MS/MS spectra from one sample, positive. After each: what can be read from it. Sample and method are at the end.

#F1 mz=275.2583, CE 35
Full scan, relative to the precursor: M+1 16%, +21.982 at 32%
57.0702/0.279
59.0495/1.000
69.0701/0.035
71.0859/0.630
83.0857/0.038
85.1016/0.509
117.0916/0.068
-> C16H35O3+; most likely C16H34O3 as [M+H]+. No structure assigned. It comes off at 6.5 min.
Peak formulas, by exact mass: 57.0702 C4H9+; 59.0495 C3H7O+; 71.0859 C5H11+; 85.1016 C6H13+; 117.0916 C6H13O2+
Ranked candidates for C16H34O3 [M+H]+: 11% 1-(1-decoxypropan-2-yloxy)propan-2-ol, CCCCCCCCCCOCC(C)OCC(C)O; 8% CC(C)CCCC(C)CCOCC(C)OCC(C)O (in silico); 81% none of these

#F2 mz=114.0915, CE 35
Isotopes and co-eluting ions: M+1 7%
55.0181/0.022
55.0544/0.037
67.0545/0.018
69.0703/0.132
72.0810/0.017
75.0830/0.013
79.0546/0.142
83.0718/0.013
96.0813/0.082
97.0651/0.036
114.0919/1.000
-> Ion formula C6H12NO+; adduct and structure open. It comes off at 6.5 min.
Peak formulas, by exact mass: 55.0181 C3H3O+ loss of C3H9N; 55.0544 C4H7+ loss of C2H5NO; 67.0545 C5H7+ loss of CH5NO; 69.0703 C5H9+ loss of CH3NO; 72.0810 C4H10N+ loss of C2H2O; 79.0546 C6H7+ loss of H2O + NH3; 96.0813 C6H10N+ loss of H2O; 97.0651 C6H9O+ loss of NH3; 114.0919 C6H12NO+ (precursor)

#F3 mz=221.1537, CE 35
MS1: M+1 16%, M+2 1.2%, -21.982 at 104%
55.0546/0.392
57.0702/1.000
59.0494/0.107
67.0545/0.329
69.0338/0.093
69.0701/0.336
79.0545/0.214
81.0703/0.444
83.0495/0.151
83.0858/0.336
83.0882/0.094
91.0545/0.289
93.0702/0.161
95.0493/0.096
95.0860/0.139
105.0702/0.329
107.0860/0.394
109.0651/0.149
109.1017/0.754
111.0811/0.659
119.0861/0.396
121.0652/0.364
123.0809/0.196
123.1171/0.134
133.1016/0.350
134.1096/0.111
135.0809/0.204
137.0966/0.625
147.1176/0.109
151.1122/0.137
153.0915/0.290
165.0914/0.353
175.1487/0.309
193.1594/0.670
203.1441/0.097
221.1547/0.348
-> Ion formula C14H21O2+; adduct and structure open. It comes off at 6.5 min.
Peak formulas, by exact mass: 55.0546 C4H7+; 57.0702 C4H9+; 59.0494 C3H7O+; 67.0545 C5H7+; 69.0338 C4H5O+; 69.0701 C5H9+; 79.0545 C6H7+; 81.0703 C6H9+; 83.0495 C5H7O+; 83.0858 C6H11+; 91.0545 C7H7+; 93.0702 C7H9+; 95.0493 C6H7O+; 95.0860 C7H11+; 105.0702 C8H9+; 107.0860 C8H11+; 109.0651 C7H9O+; 109.1017 C8H13+; 111.0811 C7H11O+; 119.0861 C9H11+; 121.0652 C8H9O+; 123.0809 C8H11O+ loss of C6H10O; 123.1171 C9H15+ loss of C5H6O2; 133.1016 C10H13+ loss of C4H8O2; 134.1096 C10H14+•; 135.0809 C9H11O+ loss of C5H10O; 137.0966 C9H13O+ loss of C5H8O; 147.1176 C11H15+ loss of C3H6O2; 151.1122 C10H15O+ loss of C4H6O; 153.0915 C9H13O2+ loss of C5H8; 165.0914 C10H13O2+ loss of C4H8; 175.1487 C13H19+ loss of CH2O2; 193.1594 C13H21O+ loss of CO; 203.1441 C14H19O+ loss of H2O; 221.1547 C14H21O2+ (precursor)

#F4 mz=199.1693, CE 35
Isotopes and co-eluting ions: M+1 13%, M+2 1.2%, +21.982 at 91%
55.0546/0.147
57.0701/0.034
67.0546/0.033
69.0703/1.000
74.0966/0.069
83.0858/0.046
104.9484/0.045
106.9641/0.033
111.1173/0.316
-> Ion formula C12H23O2+; adduct and structure open. It comes off at 6.5 min.
Peak formulas, by exact mass: 55.0546 C4H7+; 69.0703 C5H9+; 83.0858 C6H11+; 111.1173 C8H15+ loss of C4H8O2

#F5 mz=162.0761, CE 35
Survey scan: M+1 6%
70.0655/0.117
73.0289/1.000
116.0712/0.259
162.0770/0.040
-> Ion formula C6H12NO4+; adduct and structure open. It comes off at 6.5 min.
Peak formulas, by exact mass: 70.0655 C4H8N+ loss of C2H4O4; 73.0289 C3H5O2+ loss of C3H7NO2; 116.0712 C5H10NO2+ loss of CH2O2; 162.0770 C6H12NO4+ (precursor)

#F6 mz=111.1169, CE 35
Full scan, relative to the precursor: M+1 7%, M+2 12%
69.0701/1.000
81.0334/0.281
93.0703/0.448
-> Ion formula C8H15+; adduct and structure open. It comes off at 6.5 min.
Peak formulas, by exact mass: 69.0701 C5H9+ loss of C3H6

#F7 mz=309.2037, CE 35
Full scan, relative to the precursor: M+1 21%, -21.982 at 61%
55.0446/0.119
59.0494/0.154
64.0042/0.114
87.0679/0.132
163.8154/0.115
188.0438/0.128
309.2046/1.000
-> Unknown. It comes off at 6.5 min.

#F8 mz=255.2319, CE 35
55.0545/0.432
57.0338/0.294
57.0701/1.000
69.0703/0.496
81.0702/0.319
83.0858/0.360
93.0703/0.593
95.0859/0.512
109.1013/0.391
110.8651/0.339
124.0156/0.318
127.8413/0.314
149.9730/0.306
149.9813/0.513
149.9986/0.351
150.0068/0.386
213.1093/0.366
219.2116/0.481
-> Ion formula C16H31O2+; adduct and structure open. It comes off at 6.5 min.
Peak formulas, by exact mass: 55.0545 C4H7+; 57.0338 C3H5O+; 57.0701 C4H9+; 69.0703 C5H9+; 81.0702 C6H9+; 83.0858 C6H11+; 93.0703 C7H9+; 95.0859 C7H11+; 109.1013 C8H13+; 219.2116 C16H27+ loss of 2 H2O
Ranked candidates for C16H30O2 [M+H]+: 22% 16-Hexadecanolide, O=C1CCCCCCCCCCCCCCCO1; 3% 9E-Tetradecenyl acetate, CCCCC=CCCCCCCCCOC(C)=O; 75% none of these

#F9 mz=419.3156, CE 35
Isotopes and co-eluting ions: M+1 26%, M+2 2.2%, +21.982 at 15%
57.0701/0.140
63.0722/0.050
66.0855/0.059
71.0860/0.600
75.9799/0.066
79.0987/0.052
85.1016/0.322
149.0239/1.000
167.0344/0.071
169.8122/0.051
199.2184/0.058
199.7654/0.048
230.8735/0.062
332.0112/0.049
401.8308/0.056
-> C26H43O4+ fits the precursor and fragments; [M+H]+ of C26H42O4. Structure not assigned. It comes off at 6.5 min.
Peak formulas, by exact mass: 57.0701 C4H9+; 71.0860 C5H11+; 85.1016 C6H13+; 149.0239 C8H5O3+; 167.0344 C8H7O4+

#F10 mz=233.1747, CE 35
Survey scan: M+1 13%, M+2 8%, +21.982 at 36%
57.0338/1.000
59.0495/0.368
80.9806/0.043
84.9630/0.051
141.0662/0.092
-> Ion formula C12H25O4+; adduct and structure open. It comes off at 6.6 min.
Peak formulas, by exact mass: 57.0338 C3H5O+; 59.0495 C3H7O+

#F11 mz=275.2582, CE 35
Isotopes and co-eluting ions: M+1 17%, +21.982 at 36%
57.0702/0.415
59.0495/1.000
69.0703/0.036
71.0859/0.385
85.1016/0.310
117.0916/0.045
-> C16H35O3+; most likely C16H34O3 as [M+H]+. No structure assigned. It comes off at 6.6 min.
Peak formulas, by exact mass: 57.0702 C4H9+; 59.0495 C3H7O+; 71.0859 C5H11+; 85.1016 C6H13+; 117.0916 C6H13O2+
Ranked candidates for C16H34O3 [M+H]+: 11% 1-(1-decoxypropan-2-yloxy)propan-2-ol, CCCCCCCCCCOCC(C)OCC(C)O; 8% CC(C)CCCC(C)CCOCC(C)OCC(C)O (in silico); 81% none of these

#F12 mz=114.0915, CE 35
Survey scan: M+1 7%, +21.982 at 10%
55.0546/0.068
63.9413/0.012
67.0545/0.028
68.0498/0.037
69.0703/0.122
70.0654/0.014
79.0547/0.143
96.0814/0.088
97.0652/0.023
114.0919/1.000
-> Ion formula C6H12NO+; adduct and structure open. It comes off at 6.6 min.
Peak formulas, by exact mass: 55.0546 C4H7+ loss of C2H5NO; 67.0545 C5H7+ loss of CH5NO; 68.0498 C4H6N+ loss of C2H6O; 69.0703 C5H9+ loss of CH3NO; 70.0654 C4H8N+ loss of C2H4O; 79.0547 C6H7+ loss of H2O + NH3; 96.0814 C6H10N+ loss of H2O; 97.0652 C6H9O+ loss of NH3; 114.0919 C6H12NO+ (precursor)

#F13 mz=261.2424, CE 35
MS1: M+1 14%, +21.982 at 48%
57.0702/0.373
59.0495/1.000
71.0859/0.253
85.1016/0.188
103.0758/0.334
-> C15H33O3+; most likely C15H32O3 as [M+H]+. No structure assigned. Likely class: Organooxygen compounds. It comes off at 6.6 min.
Peak formulas, by exact mass: 57.0702 C4H9+; 59.0495 C3H7O+; 71.0859 C5H11+; 85.1016 C6H13+; 103.0758 C5H11O2+
Ranked candidates for C15H32O3 [M+H]+: 45% 1-[2-(2-methoxyethoxy)ethoxy]decane, CCCCCCCCCCOCCOCCOC; 55% none of these

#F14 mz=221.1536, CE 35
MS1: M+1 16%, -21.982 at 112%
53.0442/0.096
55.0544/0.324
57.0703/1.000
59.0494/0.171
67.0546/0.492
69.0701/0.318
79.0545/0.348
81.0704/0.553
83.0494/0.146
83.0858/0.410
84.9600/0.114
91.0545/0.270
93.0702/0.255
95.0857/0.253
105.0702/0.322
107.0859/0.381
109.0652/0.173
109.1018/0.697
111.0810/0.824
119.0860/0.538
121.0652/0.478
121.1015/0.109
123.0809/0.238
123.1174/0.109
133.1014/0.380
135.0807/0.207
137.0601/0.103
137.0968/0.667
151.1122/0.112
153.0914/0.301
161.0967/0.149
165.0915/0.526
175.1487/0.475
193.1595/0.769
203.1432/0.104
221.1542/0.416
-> Ion formula C14H21O2+; adduct and structure open. It comes off at 6.6 min.
Peak formulas, by exact mass: 55.0544 C4H7+; 57.0703 C4H9+; 59.0494 C3H7O+; 67.0546 C5H7+; 69.0701 C5H9+; 79.0545 C6H7+; 81.0704 C6H9+; 83.0494 C5H7O+; 83.0858 C6H11+; 91.0545 C7H7+; 93.0702 C7H9+; 95.0857 C7H11+; 105.0702 C8H9+; 107.0859 C8H11+; 109.0652 C7H9O+; 109.1018 C8H13+; 111.0810 C7H11O+; 119.0860 C9H11+; 121.0652 C8H9O+; 121.1015 C9H13+; 123.0809 C8H11O+ loss of C6H10O; 123.1174 C9H15+ loss of C5H6O2; 133.1014 C10H13+ loss of C4H8O2; 135.0807 C9H11O+ loss of C5H10O; 137.0601 C8H9O2+ loss of C6H12; 137.0968 C9H13O+ loss of C5H8O; 151.1122 C10H15O+ loss of C4H6O; 153.0914 C9H13O2+ loss of C5H8; 161.0967 C11H13O+ loss of C3H8O; 165.0915 C10H13O2+ loss of C4H8; 175.1487 C13H19+ loss of CH2O2; 193.1595 C13H21O+ loss of CO; 203.1432 C14H19O+ loss of H2O; 221.1542 C14H21O2+ (precursor)

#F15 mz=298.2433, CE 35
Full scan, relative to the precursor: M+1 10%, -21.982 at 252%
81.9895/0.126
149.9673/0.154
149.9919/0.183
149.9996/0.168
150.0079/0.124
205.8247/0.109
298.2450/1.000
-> No annotation. It comes off at 6.6 min.

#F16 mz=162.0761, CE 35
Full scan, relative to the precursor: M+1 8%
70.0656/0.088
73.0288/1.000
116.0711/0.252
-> Ion formula C6H12NO4+; adduct and structure open. It comes off at 6.6 min.
Peak formulas, by exact mass: 70.0656 C4H8N+ loss of C2H4O4; 73.0288 C3H5O2+ loss of C3H7NO2; 116.0711 C5H10NO2+ loss of CH2O2

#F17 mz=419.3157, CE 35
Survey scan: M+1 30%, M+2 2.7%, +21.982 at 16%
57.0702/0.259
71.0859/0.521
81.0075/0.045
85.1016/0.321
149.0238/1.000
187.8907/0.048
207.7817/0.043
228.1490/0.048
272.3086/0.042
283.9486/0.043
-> Level 4: C26H42O4 | [M+H]+. It comes off at 6.6 min.
Peak formulas, by exact mass: 57.0702 C4H9+; 71.0859 C5H11+; 85.1016 C6H13+; 149.0238 C8H5O3+

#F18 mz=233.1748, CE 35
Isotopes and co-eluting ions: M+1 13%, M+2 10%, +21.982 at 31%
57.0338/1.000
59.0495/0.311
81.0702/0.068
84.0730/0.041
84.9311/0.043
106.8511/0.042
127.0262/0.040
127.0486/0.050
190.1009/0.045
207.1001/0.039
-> Ion formula C12H25O4+; adduct and structure open. It comes off at 6.6 min.
Peak formulas, by exact mass: 57.0338 C3H5O+; 59.0495 C3H7O+; 81.0702 C6H9+
Ranked candidates: 5% C=CCOCC(C)OCC(C)OCC(C)O as [M+H]+; 5% Tetrapropylene glycol, CC(O)COC(C)COC(C)COC(C)CO as [M+H-H2O]+; 90% none of these

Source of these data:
Organism: Vibrio cholerae
MS platform: Thermo Fusion Orbitrap
Material: bacterial cells
Method: rp pos
Strain: N16961 background
Sample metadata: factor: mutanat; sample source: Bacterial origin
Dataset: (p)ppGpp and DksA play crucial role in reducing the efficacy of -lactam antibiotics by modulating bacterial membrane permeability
